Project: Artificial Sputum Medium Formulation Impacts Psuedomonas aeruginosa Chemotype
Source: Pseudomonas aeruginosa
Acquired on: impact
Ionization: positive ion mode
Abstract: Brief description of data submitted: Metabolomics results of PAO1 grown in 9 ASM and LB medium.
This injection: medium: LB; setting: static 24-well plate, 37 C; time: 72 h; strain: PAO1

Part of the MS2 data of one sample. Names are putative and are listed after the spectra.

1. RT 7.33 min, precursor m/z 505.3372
mz:93.069 i:38 ion:C7H9+
mz:97.065 i:40 ion:C6H9O+
mz:107.086 i:35 ion:C8H11+
mz:115.076 i:33 ion:C6H11O2+
mz:135.116 i:413 ion:C10H15+
mz:136.121 i:57
mz:143.109 i:38
mz:153.127 i:999 ion:C10H17O+
mz:154.130 i:55
mz:171.137 i:375 ion:C10H19O2+
mz:172.139 i:122
mz:181.157 i:31
mz:189.147 i:83 ion:C10H21O3+
mz:210.078 i:37
2. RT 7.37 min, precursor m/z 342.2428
mz:158.061 i:64
mz:159.068 i:285 ion:C10H9NO+•
mz:160.075 i:38 ion:C10H10NO+
mz:162.055 i:49 ion:C9H8NO2+
mz:172.075 i:181 ion:C11H10NO+
mz:173.082 i:49 ion:C11H11NO+•
mz:175.064 i:48
mz:184.074 i:41
mz:186.092 i:44
mz:200.108 i:51 ion:C13H14NO+
mz:228.137 i:42 ion:C15H18NO+
mz:244.131 i:33
mz:324.230 i:124 ion:C22H30NO+ (loss of H2O)
mz:342.243 i:999 ion:precursor
3. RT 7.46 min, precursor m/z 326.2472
mz:159.067 i:107 ion:C10H9NO+•
mz:160.073 i:28
mz:172.076 i:175 ion:C11H10NO+
mz:173.082 i:36
mz:184.075 i:15 ion:C12H10NO+
mz:185.081 i:8
mz:186.089 i:23
mz:186.222 i:28
mz:198.091 i:25 ion:C13H12NO+
mz:199.096 i:10
mz:200.106 i:12 ion:C13H14NO+
mz:228.139 i:8
mz:324.232 i:29
mz:326.248 i:999 ion:precursor
4. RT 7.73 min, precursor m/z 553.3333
mz:169.048 i:38 ion:C6H10NaO4+
mz:187.059 i:53 ion:C8H11O5+
mz:210.081 i:9
mz:211.131 i:292 ion:C10H20NaO3+
mz:212.133 i:40
mz:260.168 i:14
mz:357.189 i:306
mz:358.187 i:45
mz:407.276 i:268 ion:C22H40NaO5+
mz:408.280 i:101
mz:409.286 i:26
mz:493.307 i:10
mz:551.634 i:14
mz:553.334 i:999 ion:precursor
5. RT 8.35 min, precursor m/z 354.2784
mz:159.068 i:85 ion:C10H9NO+•
mz:172.076 i:140 ion:C11H10NO+
mz:173.081 i:24
mz:186.090 i:28
mz:200.107 i:11 ion:C13H14NO+
mz:214.123 i:6 ion:C14H16NO+
mz:228.138 i:19 ion:C15H18NO+
mz:242.156 i:6
mz:256.167 i:6
mz:284.203 i:10
mz:354.279 i:999 ion:precursor
6. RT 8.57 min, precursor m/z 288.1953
mz:130.066 i:34 ion:C9H8N+
mz:146.061 i:21 ion:C9H8NO+
mz:147.068 i:39 ion:C9H9NO+•
mz:159.069 i:26
mz:172.075 i:43 ion:C11H10NO+
mz:175.062 i:288 ion:C10H9NO2+•
mz:176.068 i:53
mz:186.055 i:68
mz:187.056 i:25
mz:188.070 i:114 ion:C11H10NO2+
mz:189.075 i:38
mz:232.059 i:21
mz:286.185 i:24
mz:288.196 i:999 ion:precursor
7. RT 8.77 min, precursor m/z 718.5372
mz:83.086 i:41 ion:C6H11+
mz:95.085 i:37
mz:97.098 i:58
mz:109.101 i:80 ion:C8H13+
mz:121.100 i:39
mz:232.064 i:32
mz:239.238 i:59
mz:265.253 i:75 ion:C18H33O+
mz:339.286 i:57
mz:575.507 i:112
mz:576.508 i:59 ion:C33H71NO4P+
mz:577.517 i:999 ion:C37H69O4+
mz:578.523 i:421
mz:579.523 i:126
8. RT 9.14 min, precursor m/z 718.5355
mz:83.086 i:40
mz:109.101 i:93 ion:C8H13+
mz:123.118 i:32
mz:125.136 i:40
mz:239.236 i:59 ion:C16H31O+
mz:265.254 i:44
mz:280.271 i:34
mz:313.271 i:53
mz:339.290 i:45 ion:C21H39O3+
mz:575.505 i:118 ion:C37H67O4+
mz:576.507 i:106
mz:577.518 i:999 ion:C37H69O4+
mz:578.522 i:422
mz:579.528 i:125
9. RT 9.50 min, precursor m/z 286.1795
mz:146.060 i:134 ion:C9H8NO+
mz:174.056 i:64 ion:C10H8NO2+
mz:175.063 i:505 ion:C10H9NO2+•
mz:176.068 i:50
mz:186.055 i:567 ion:C11H8NO2+
mz:187.059 i:129
mz:188.069 i:144 ion:C11H10NO2+ (loss of C7H14)
mz:189.077 i:82
mz:200.074 i:39
mz:201.080 i:46
mz:202.087 i:61
mz:214.086 i:50 ion:C13H12NO2+ (loss of C5H12)
mz:240.232 i:52
mz:286.180 i:999 ion:precursor
10. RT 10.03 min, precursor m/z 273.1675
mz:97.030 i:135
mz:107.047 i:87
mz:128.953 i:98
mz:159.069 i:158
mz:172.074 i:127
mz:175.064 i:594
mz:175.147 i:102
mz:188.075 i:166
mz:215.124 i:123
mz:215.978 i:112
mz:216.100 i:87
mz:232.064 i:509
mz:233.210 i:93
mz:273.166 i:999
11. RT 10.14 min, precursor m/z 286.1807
mz:146.060 i:104 ion:C9H8NO+
mz:147.069 i:38
mz:160.074 i:38
mz:174.056 i:53
mz:175.063 i:500 ion:C10H9NO2+•
mz:176.069 i:51
mz:186.055 i:400 ion:C11H8NO2+
mz:187.057 i:99
mz:188.071 i:207 ion:C11H10NO2+ (loss of C7H14)
mz:189.079 i:52 ion:C11H11NO2+•
mz:200.074 i:46
mz:201.076 i:34
mz:216.103 i:49
mz:286.181 i:999 ion:precursor
12. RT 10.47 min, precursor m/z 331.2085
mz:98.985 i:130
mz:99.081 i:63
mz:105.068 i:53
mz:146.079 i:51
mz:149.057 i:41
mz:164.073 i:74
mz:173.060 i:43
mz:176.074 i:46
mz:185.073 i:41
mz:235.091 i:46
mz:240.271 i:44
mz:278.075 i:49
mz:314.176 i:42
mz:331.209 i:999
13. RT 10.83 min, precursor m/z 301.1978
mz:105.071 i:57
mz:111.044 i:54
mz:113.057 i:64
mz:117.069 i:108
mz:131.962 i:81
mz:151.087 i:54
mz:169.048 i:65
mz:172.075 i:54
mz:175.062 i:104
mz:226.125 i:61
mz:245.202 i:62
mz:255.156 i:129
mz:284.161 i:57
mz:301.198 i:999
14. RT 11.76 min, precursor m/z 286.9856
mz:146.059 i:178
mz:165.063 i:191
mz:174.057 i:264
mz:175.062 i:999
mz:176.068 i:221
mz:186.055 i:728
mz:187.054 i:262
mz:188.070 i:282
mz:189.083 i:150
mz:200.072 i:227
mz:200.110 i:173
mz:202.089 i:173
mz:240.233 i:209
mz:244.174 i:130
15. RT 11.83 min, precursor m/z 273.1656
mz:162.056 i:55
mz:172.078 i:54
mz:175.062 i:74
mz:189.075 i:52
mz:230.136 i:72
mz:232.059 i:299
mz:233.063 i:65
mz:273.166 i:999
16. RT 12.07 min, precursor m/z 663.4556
mz:383.142 i:63 ion:C22H24O4P+
mz:439.205 i:253 ion:C26H32O4P+
mz:440.207 i:71
mz:495.267 i:999 ion:C30H40O4P+
mz:496.270 i:254
mz:497.269 i:21
mz:497.293 i:34
mz:551.330 i:833 ion:C34H48O4P+
mz:552.332 i:287
mz:553.337 i:47
mz:607.392 i:329 ion:C38H56O4P+ (loss of C4H8)
mz:608.399 i:168 ion:C38H57O4P+•
mz:609.397 i:32
mz:663.458 i:161 ion:precursor

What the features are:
1 (505.3372): Level 2: Rha-C10-C10 | C26H48O9 | [M+H]+ | CCCCCCCC(CC(=O)O)OC(=O)CC(CCCCCCC)OC1OC(C)C(O)C(O)C1O Isomers are not excluded. Class: Lipids and lipid-like molecules / Fatty Acyls.
2 (342.2428): Ion C22H32NO2+, likely [M+H]+ of C22H31NO2; structure open.
3 (326.2472): Ion C22H32NO+, likely [M+H]+ of C22H31NO; structure open. Likely class: Quinolines and derivatives.
Chance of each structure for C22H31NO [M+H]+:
- 2-[(E)-tridec-4-enyl]-1H-quinolin-4-one, CCCCCCCCC=CCCCc1cc(=O)c2ccccc2[nH]1: 0.30
- other: 0.70
4 (553.3333): Ion C28H50NaO9+, likely [M+Na]+ of C28H50O9; structure open.
Chance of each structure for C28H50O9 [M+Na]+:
- CCCCCCC=CCC(CC(=O)OC(CCCCCCC)CC(=O)O)OC1OC(C)C(O)C(O)C1O: 0.12
- CCCCCCCC=CC(CC(=O)O)OC(=O)CC(CCCCCCC)OC1OC(C)C(O)C(O)C1O (in silico): 0.11
- other: 0.77
5 (354.2784): Ion C24H36NO+, likely [M+H]+ of C24H35NO; structure open. Likely class: Quinolines and derivatives.
Chance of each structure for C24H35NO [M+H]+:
- CCCCCCCCC=CCCCCCc1cc(=O)c2ccccc2[nH]1 (in silico): 0.12
- other: 0.88
6 (288.1953): The ion is C18H26NO2+. Likely class: Quinolines and derivatives.
7 (718.5372): Lipid: PE 34:1 (C39H76NO8P, [M+H]+).
8 (718.5355): Fragments are those of a phosphatidylethanolamine. Mass fits PE 34:1, C39H76NO8P, as [M+H]+. Only the total of carbons and double bonds is known.
9 (286.1795): Ion C18H24NO2+, likely [M+H]+ of C18H23NO2; structure open. Likely class: Quinolines and derivatives.
Chance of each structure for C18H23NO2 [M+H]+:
- 1-hydroxy-2-(non-1-en-1-yl)quinolin-4-one, CCCCCCCC=Cc1cc(=O)c2ccccc2n1O: 0.30
- CCCCCCCC=Cc1[nH]c2ccccc2c(=O)c1O (in silico): 0.12
- other: 0.58
10 (273.1675): No confident match or formula.
11 (286.1807): Ion C18H24NO2+, likely [M+H]+ of C18H23NO2; structure open. Likely class: Quinolines and derivatives.
Chance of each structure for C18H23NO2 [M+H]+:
- 1-hydroxy-2-(non-1-en-1-yl)quinolin-4-one, CCCCCCCC=Cc1cc(=O)c2ccccc2n1O: 0.30
- CCCCCCCC=Cc1[nH]c2ccccc2c(=O)c1O (in silico): 0.12
- other: 0.58
12 (331.2085): Not annotated.
13 (301.1978): Not annotated.
14 (286.9856): Not annotated.
15 (273.1656): Not annotated.
16 (663.4556): C42H63O4P, seen as [M+H]+. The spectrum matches Tris(2,4-di-tert-butylphenyl)phosphate, CC(C)(C)c1ccc(OP(=O)(Oc2ccc(C(C)(C)C)cc2C(C)(C)C)Oc2ccc(C(C)(C)C)cc2C(C)(C)C)c(C(C)(C)C)c1 (MSI level 2).
